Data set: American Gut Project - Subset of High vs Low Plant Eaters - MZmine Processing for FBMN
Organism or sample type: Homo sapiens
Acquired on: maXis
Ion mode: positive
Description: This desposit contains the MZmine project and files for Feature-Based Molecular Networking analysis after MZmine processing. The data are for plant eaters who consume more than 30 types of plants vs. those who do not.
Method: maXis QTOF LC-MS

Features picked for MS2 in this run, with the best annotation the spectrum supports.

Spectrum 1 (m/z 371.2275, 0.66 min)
89.0586 67% C4H9O2+
97.0941 5%
101.0629 5%
103.0390 5% C4H7O3+
111.0456 6%
129.0556 20%
131.0677 6%
132.0784 4%
133.0854 100% C6H13O3+
137.0703 4%
141.0623 4%
143.0673 4%
147.0662 10%
149.1326 8% C11H17+
156.0695 4%
175.1528 4%
177.1105 23% C8H17O4+
185.9276 4%
195.1279 6%
204.0152 4%
211.0154 4%
238.1152 4%
239.1204 10%
239.1427 9%
251.0972 4%
323.1530 5%
327.1991 7% C14H31O8+
371.2248 21% C16H35O9+ precursor
Interpretation: Composition C16H35O9+; not identified further. (p = 0.93)

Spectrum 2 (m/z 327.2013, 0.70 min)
89.0595 100% C4H9O2+ (piece *CCOCCO)
90.0585 10%
109.0911 5%
121.1017 6%
132.0987 8%
133.0854 72% C6H13O3+ (piece *CCOCCOCCO)
134.0843 6%
151.0961 9% C6H15O4+ (piece *OCCOCCOCCO)
163.0272 6%
166.0990 6%
177.1092 21%
177.9959 7%
179.0144 6%
180.0603 6%
185.9670 5%
193.0191 6%
195.1218 12% C8H19O5+ (piece *OCCOCCOCCOCCO)
222.1464 6%
245.8266 7%
246.1121 9%
263.8994 6%
273.0921 6%
282.8635 6%
284.2648 7%
285.2798 16%
308.1297 7%
314.0970 5%
327.2020 28% C14H31O8+ precursor
Interpretation: [M+H]+ of C14H30O8: heptaethylene glycol, OCCOCCOCCOCCOCCOCCOCCO. (p = 0.96).
Chance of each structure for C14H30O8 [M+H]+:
  heptaethylene glycol, OCCOCCOCCOCCOCCOCCOCCO: 0.96
  something else: 0.04

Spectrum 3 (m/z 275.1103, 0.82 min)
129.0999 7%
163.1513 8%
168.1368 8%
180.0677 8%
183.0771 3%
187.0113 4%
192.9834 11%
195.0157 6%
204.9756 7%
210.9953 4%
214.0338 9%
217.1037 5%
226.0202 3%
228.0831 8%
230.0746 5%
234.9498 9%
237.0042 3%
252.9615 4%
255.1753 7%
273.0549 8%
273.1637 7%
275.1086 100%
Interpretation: Not annotated.

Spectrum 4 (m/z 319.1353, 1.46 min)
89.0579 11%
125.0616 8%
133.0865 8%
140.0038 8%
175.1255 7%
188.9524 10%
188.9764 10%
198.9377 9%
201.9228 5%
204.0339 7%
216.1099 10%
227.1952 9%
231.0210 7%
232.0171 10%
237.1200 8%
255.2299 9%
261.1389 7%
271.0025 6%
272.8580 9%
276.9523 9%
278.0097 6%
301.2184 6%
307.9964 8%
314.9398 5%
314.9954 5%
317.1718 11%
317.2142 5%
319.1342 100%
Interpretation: No confident match or formula.

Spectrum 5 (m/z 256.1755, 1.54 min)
85.1003 6% C6H13+
89.0579 22%
96.0782 5%
114.9669 5%
131.0791 7%
133.0854 43% C6H13O3+
134.0909 11%
151.0909 5%
167.1372 6%
170.0240 6%
177.1158 9%
181.0844 8%
187.1174 5%
195.1204 5%
203.9317 6%
209.0257 7%
213.9233 10%
214.2343 6%
217.1085 7%
223.0450 7%
224.0522 7%
231.9299 16%
232.9834 7%
235.9583 6%
237.0807 5%
237.2052 6%
239.1481 100% C10H23O6+
251.0245 7%
Interpretation: Composition C10H26NO6+; not identified further. Another ion of the same compound would help confirm this. (p = 0.92)

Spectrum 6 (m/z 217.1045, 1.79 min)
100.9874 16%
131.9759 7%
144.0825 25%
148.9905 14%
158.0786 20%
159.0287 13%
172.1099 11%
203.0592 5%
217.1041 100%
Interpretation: Not annotated.

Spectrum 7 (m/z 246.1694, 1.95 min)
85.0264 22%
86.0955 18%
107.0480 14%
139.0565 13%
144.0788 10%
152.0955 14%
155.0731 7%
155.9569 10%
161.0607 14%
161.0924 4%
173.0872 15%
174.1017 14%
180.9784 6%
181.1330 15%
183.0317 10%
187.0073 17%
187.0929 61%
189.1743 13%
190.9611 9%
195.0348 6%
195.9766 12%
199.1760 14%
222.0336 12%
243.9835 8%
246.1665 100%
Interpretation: No confident match or formula.

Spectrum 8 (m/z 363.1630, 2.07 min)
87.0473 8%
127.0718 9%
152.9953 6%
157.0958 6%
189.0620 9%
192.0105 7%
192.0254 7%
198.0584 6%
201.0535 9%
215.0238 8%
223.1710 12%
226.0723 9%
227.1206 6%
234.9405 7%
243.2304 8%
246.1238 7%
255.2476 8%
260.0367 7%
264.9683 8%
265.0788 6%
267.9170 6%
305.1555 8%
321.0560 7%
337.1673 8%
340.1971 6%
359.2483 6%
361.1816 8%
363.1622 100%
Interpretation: Unknown.
